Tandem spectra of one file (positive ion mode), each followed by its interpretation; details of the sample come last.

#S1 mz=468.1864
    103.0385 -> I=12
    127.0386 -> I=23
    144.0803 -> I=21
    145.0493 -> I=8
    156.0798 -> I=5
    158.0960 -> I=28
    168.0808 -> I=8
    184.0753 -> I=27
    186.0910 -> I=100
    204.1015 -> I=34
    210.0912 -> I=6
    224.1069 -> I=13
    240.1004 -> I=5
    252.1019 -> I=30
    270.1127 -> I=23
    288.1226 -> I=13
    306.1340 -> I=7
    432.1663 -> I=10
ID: Peaks explained: 252.1019 C16H14NO2+, 204.1015 C12H14NO2+, 186.0910 C12H12NO+, 184.0753 C12H10NO+, 158.0960 C11H12N+, 127.0386 C6H7O3+. Ion C22H30NO10+, likely [M+H]+ of C22H29NO10; structure open. Confidence 0.98. Observed at 10.0 min.
Possible structures for C22H29NO10 [M+H]+ (probability): CC(O)(CC(=O)O)CC(=O)OCC1OC(OCCc2c[nH]c3ccccc23)C(O)C(O)C1O (in silico), p=11% | something else, p=89%

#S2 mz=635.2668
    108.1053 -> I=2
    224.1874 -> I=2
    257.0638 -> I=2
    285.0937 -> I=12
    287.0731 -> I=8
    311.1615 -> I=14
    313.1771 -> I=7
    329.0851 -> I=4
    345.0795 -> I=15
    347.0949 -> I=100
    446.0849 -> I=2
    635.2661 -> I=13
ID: Assigned ions: 347.0949 C12H20NaO10+, 311.1615 C18H24NaO3+, 285.0937 C11H18NaO7+. Ion C30H44NaO13+, likely [M+Na]+ of C30H44O13; structure open. Confidence 0.98. Observed at 10.0 min.

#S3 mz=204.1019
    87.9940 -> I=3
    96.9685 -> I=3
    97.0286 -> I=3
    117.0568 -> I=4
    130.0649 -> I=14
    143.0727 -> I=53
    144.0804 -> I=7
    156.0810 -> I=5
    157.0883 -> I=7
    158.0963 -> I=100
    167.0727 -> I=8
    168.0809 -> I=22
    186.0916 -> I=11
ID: Fragment formulas: 168.0809 C12H10N+, 158.0963 C11H12N+. Ion formula C12H14NO2+; adduct and structure open. Confidence 1.00. Observed at 10.0 min.

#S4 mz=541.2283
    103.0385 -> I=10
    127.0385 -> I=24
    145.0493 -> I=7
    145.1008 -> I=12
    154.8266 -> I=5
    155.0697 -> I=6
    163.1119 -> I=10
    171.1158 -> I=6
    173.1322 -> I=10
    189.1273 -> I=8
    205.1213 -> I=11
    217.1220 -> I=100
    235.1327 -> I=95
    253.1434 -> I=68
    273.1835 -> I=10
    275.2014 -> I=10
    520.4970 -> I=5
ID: Assigned ions: 235.1327 C14H19O3+, 217.1220 C14H17O2+. Ion formula C26H37O12+; adduct and structure open. Class: Saccharolipids. Confidence 1.00. Observed at 9.7 min.

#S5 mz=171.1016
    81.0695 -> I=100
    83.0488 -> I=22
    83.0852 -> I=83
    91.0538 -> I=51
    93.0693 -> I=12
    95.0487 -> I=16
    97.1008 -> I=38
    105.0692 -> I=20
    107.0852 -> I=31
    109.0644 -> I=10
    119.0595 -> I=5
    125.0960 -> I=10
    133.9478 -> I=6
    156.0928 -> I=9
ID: Fragment formulas: 83.0852 C6H11+, 81.0695 C6H9+. Ion formula C9H15O3+; adduct and structure open. Confidence 1.00. Observed at 10.3 min.

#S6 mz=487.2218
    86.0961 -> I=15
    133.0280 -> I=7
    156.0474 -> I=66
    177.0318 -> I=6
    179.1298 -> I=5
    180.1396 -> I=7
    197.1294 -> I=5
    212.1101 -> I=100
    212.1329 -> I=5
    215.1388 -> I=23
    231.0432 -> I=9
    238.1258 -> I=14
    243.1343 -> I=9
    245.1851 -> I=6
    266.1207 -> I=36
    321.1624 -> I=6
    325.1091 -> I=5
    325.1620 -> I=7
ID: Unassigned. Observed at 9.8 min.

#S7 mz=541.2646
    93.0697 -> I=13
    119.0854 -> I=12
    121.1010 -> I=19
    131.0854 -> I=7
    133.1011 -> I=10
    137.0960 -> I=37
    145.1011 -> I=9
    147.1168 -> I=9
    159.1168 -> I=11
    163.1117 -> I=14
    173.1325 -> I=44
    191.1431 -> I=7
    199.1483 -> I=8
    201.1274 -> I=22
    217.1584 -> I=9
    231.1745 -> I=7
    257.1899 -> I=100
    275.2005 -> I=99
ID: Peaks explained: 275.2005 C18H27O2+, 257.1899 C18H25O+, 201.1274 C14H17O+, 173.1325 C13H17+, 137.0960 C9H13O+, 121.1010 C9H13+. Ion formula C27H41O11+; adduct and structure open. Confidence 0.97. Observed at 10.7 min.

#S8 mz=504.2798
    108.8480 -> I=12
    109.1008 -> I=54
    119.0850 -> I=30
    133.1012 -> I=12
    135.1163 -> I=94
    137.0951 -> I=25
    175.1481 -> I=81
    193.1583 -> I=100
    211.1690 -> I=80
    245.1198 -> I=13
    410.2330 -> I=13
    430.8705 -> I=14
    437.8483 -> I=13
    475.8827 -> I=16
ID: Assigned ions: 211.1690 C13H23O2+, 193.1583 C13H21O+, 175.1481 C13H19+, 135.1163 C10H15+. Ion C24H42NO10+, likely [M+NH4]+ of C24H38O10; structure open. Class: Fatty Acyls. Confidence 0.96. Observed at 10.3 min.

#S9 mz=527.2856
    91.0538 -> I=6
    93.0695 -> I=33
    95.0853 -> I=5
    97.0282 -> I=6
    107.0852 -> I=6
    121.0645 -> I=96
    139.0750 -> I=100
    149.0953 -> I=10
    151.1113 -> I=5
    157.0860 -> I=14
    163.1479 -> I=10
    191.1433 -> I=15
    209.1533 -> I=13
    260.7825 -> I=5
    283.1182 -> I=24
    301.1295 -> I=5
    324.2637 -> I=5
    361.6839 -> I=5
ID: Fragment formulas: 139.0750 C8H11O2+, 121.0645 C8H9O+. Ion formula C27H43O10+; adduct and structure open. Confidence 0.95. Observed at 10.4 min.

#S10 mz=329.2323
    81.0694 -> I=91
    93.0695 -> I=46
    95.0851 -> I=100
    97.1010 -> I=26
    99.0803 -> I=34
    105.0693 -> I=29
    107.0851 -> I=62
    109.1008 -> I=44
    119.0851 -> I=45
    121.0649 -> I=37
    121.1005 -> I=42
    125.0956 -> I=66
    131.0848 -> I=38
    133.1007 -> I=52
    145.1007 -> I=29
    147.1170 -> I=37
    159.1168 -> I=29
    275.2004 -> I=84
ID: Fragment formulas: 275.2004 C18H27O2+, 125.0956 C8H13O+, 95.0851 C7H11+, 81.0694 C6H9+. Ion formula C18H33O5+; adduct and structure open. Confidence 1.00. Observed at 10.6 min.

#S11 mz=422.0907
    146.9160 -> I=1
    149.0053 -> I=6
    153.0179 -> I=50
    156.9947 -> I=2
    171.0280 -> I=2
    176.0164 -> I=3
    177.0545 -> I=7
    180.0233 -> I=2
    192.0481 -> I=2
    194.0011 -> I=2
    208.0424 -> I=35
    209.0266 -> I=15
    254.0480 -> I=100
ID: Fragment formulas: 254.0480 C11H12NO4S+, 209.0266 C10H9O3S+, 208.0424 C10H10NO2S+, 153.0179 C7H5O4+. Tentative composition C19H20NO8S+. Confidence 0.53. Observed at 9.8 min.

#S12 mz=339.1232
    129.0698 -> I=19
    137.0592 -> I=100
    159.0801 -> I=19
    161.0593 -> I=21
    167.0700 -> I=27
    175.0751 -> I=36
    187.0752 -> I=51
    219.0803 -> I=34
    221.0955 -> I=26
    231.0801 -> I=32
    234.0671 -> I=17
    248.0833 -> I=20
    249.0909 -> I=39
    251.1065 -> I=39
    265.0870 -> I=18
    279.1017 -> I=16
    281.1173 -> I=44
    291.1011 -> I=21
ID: Peaks explained: 281.1173 C18H17O3+, 251.1065 C17H15O2+, 249.0909 C17H13O2+, 187.0752 C12H11O2+, 175.0751 C11H11O2+, 137.0592 C8H9O2+. Ion formula C20H19O5+; adduct and structure open. Confidence 0.99. Observed at 9.8 min.

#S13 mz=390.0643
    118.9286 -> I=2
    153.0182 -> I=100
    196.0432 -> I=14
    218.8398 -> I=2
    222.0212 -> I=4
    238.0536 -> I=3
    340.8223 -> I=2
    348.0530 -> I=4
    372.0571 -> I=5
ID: No confident match or formula. Observed at 11.3 min.

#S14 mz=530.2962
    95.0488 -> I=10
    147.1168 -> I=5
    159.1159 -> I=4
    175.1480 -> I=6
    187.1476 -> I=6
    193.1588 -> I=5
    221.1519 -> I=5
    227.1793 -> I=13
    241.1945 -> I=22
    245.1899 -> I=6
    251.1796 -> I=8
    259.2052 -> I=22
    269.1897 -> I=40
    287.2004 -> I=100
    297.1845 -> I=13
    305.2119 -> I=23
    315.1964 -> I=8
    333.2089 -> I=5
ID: Fragment formulas: 287.2004 C19H27O2+, 269.1897 C19H25O+. Ion C26H44NO10+, likely [M+NH4]+ of C26H40O10; structure open. Confidence 0.94. Observed at 10.7 min.

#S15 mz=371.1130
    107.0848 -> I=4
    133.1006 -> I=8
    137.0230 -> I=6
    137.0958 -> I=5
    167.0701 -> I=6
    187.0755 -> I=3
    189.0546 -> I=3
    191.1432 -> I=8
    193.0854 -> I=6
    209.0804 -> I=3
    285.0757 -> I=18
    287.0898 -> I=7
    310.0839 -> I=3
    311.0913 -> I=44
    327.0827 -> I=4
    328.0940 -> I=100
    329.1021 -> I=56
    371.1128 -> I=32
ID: Assigned ions: 311.0913 C18H15O5+, 287.0898 C16H15O5+, 285.0757 C16H13O5+, 133.1006 C10H13+. Ion formula C20H19O7+; adduct and structure open. Confidence 0.98. Observed at 9.5 min.

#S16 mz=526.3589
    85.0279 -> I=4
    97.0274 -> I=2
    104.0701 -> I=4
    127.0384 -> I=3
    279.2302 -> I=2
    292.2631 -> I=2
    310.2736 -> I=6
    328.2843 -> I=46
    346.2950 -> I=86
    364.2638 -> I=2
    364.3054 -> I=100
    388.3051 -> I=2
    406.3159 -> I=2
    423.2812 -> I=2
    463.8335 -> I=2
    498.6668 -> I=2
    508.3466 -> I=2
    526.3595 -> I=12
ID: Fragment formulas: 364.3054 C19H42NO5+, 346.2950 C19H40NO4+, 328.2843 C19H38NO3+. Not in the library, but it fragments like 2-[[3,21-dihydroxy-20-[3,4,5-trihydroxy-6-(hydroxymethyl)oxan-2-yl]oxydocosan-2-yl]amino]acetic acid (CC(O)C(CCCCCCCCCCCCCCCCC(O)C(C)NCC(=O)O)OC1OC(CO)C(O)C(O)C1O) offset by -68.0626 = -C5H8. So [M+H]+ of C25H51NO10. Treat the relationship as a lead only. Observed at 9.6 min.

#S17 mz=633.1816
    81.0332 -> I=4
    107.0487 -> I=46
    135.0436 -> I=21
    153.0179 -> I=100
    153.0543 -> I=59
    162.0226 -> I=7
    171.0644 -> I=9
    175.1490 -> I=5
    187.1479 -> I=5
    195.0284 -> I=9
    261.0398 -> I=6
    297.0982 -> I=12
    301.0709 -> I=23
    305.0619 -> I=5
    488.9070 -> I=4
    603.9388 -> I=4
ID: Assigned ions: 195.0284 C9H7O5+, 171.0644 C8H11O4+, 153.0543 C8H9O3+, 153.0179 C7H5O4+, 135.0436 C8H7O2+, 107.0487 C7H7O+. Ion C30H33O15+, likely [M+H]+ of C30H32O15; structure open. Confidence 0.91. Observed at 10.6 min.

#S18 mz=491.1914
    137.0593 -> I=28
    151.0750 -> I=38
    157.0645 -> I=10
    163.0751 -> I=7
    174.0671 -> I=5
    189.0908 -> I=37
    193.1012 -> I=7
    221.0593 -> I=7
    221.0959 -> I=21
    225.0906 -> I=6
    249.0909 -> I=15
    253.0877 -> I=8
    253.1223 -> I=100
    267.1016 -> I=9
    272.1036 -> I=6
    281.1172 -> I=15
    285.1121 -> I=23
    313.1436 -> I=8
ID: Main product ions: 253.1223 C17H17O2+, 151.0750 C9H11O2+. Tentative composition C25H31O10+. Confidence 0.78. Observed at 9.5 min.

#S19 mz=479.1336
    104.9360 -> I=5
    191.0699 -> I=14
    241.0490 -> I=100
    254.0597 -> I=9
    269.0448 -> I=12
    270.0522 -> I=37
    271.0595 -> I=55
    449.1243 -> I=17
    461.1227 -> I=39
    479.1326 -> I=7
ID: Fragments: 461.1227 C26H21O8+, 271.0595 C15H11O5+, 241.0490 C14H9O4+, 191.0699 C11H11O3+. Ion C26H23O9+, likely [M+H]+ of C26H22O9; structure open. Confidence 0.99. Observed at 10.1 min.
Possible structures for C26H22O9 [M+H]+ (probability): COc1cc(C2Oc3ccc4c(=O)c(-c5ccc(O)cc5)coc4c3OC2CO)cc(OC)c1O (in silico), p=5% | COc1cc(C2Oc3cc(O)c4c(=O)cc(-c5ccccc5)oc4c3OC2CO)cc(OC)c1O (in silico), p=5% | COc1cc(C2Oc3cc4oc(-c5ccccc5)cc(=O)c4c(O)c3OC2CO)cc(OC)c1O (in silico), p=4% | COc1cc(C2Oc3ccc(C=C4Oc5cc(O)ccc5C4=O)cc3OC2CO)cc(OC)c1O, p=3% | COc1cc(C2Oc3cc4oc(-c5ccc(O)cc5)cc(=O)c4cc3OC2CO)cc(OC)c1O (in silico), p=3% | something else, p=80%

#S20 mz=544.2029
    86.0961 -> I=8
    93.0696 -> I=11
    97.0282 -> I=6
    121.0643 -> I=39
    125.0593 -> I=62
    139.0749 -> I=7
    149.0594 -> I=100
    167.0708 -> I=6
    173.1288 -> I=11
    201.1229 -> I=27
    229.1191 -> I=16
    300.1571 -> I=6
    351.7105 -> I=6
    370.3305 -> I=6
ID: Assigned ions: 149.0594 C9H9O2+, 125.0593 C7H9O2+, 121.0643 C8H9O+, 93.0696 C7H9+. Ion C24H34NO13+, likely [M+NH4]+ of C24H30O13; structure open. Confidence 0.96. Observed at 9.7 min.

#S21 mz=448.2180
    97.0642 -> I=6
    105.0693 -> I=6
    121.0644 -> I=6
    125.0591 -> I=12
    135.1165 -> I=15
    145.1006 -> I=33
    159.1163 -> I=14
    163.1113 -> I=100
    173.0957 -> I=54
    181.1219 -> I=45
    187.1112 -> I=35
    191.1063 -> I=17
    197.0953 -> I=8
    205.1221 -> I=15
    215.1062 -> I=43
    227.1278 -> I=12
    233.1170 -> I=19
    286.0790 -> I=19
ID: Assigned ions: 215.1062 C14H15O2+, 187.1112 C13H15O+, 181.1219 C11H17O2+, 173.0957 C12H13O+, 163.1113 C11H15O+, 145.1006 C11H13+. Ion C20H34NO10+, likely [M+NH4]+ of C20H30O10; structure open. Confidence 0.86. Observed at 9.4 min.
Possible structures for C20H30O10 [M+NH4]+ (probability): CC(C=CC(=O)O)=CC=CCC(OC1OC(CO)C(O)C(O)C1O)C(C)CC(=O)O, p=27% | CC(=O)OC(C)CC(CC(CC1CC(OC(C)=O)CC(=O)O1)OC(C)=O)OC(C)=O, p=16% | CC(=O)OCC(OC(C)=O)C(OC(C)=O)C1OC(C(=O)O)=C(CCCO)C(C)C1C, p=3% | something else, p=54%

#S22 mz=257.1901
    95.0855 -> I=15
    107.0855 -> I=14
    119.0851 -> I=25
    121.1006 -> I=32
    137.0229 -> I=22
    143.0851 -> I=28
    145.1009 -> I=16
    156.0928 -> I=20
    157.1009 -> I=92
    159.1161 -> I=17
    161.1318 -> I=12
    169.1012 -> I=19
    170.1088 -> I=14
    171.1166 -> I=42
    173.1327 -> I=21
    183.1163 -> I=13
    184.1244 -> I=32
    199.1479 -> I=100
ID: Fragment formulas: 199.1479 C15H19+, 157.1009 C12H13+. Ion formula C18H25O+; adduct and structure open. Confidence 1.00. Observed at 10.5 min.

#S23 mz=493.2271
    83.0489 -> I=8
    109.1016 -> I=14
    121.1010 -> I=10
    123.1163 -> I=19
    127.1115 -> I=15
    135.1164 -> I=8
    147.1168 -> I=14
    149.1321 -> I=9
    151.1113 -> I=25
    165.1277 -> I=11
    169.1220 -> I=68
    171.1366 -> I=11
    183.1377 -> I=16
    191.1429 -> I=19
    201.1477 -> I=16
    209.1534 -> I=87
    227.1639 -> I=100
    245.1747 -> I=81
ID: Fragments: 245.1747 C13H25O4+, 227.1639 C13H23O3+, 209.1534 C13H21O2+, 169.1220 C10H17O2+. Ion formula C22H37O12+; adduct and structure open. Confidence 0.96. Observed at 10.5 min.

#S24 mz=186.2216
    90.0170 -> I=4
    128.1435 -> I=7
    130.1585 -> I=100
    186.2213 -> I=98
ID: Main product ions: 130.1585 C8H20N+, 128.1435 C8H18N+. Ion formula C12H28N+; adduct and structure open. Confidence 1.00. Observed at 10.6 min.

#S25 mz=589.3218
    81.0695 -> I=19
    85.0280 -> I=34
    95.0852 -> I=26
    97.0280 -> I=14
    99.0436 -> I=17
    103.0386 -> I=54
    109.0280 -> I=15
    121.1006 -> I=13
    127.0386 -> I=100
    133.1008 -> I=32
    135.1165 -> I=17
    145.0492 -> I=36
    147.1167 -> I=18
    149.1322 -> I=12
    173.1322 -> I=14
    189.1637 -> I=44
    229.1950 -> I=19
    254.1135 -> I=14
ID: Fragments: 189.1637 C14H21+, 127.0386 C6H7O3+, 103.0386 C4H7O3+. Ion formula C29H49O12+; adduct and structure open. Confidence 0.97. Observed at 10.4 min.

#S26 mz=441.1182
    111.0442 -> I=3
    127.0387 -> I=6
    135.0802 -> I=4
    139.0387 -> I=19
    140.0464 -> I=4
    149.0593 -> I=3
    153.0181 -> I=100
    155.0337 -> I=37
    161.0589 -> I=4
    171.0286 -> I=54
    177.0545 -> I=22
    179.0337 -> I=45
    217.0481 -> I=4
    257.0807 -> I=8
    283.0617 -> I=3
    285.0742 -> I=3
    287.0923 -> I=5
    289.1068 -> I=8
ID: Assigned ions: 179.0337 C9H7O4+, 177.0545 C10H9O3+, 171.0286 C7H7O5+, 155.0337 C7H7O4+, 153.0181 C7H5O4+, 139.0387 C7H7O3+. Ion formula C23H21O9+; adduct and structure open. Confidence 0.95. Observed at 10.5 min.

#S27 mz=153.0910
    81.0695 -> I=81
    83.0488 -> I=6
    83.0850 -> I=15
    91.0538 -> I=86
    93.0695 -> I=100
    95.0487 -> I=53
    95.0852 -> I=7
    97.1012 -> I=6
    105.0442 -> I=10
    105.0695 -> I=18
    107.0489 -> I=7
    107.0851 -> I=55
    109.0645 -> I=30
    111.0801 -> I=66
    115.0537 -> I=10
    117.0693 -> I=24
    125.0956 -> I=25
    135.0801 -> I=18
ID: Ion formula C9H13O2+; adduct and structure open. Confidence 1.00. Observed at 10.3 min.

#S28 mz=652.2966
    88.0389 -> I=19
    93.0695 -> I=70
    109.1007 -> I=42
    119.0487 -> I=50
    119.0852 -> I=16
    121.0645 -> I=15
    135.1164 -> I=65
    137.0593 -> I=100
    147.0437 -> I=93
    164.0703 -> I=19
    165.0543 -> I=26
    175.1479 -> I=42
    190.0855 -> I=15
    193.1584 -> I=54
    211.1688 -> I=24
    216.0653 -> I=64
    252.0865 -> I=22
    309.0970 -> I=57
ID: Assigned ions: 147.0437 C9H7O2+, 137.0593 C8H9O2+, 93.0695 C7H9+. Ion formula C32H46NO13+; adduct and structure open. Confidence 0.92. Observed at 10.5 min.

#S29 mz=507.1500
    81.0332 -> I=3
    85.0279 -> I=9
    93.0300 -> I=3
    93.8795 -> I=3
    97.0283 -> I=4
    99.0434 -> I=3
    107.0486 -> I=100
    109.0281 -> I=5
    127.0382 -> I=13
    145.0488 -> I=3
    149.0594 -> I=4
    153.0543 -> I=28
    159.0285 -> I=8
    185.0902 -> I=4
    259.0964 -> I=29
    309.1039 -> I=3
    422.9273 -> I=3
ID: Fragment formulas: 259.0964 C15H15O4+, 159.0285 C6H7O5+, 153.0543 C8H9O3+, 127.0382 C6H7O3+, 107.0486 C7H7O+, 85.0279 C4H5O2+. Ion formula C24H27O12+; adduct and structure open. Confidence 1.00. Observed at 10.6 min.

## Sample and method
Organism: Sorghum bicolor
Acquired on: Orbitrap Fusion
Method: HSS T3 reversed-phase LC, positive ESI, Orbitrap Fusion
Material: root
Strain: accession PI29
Data set: Sorghum Root Metabolomics
Keywords: Sorghum, root, plant
Repository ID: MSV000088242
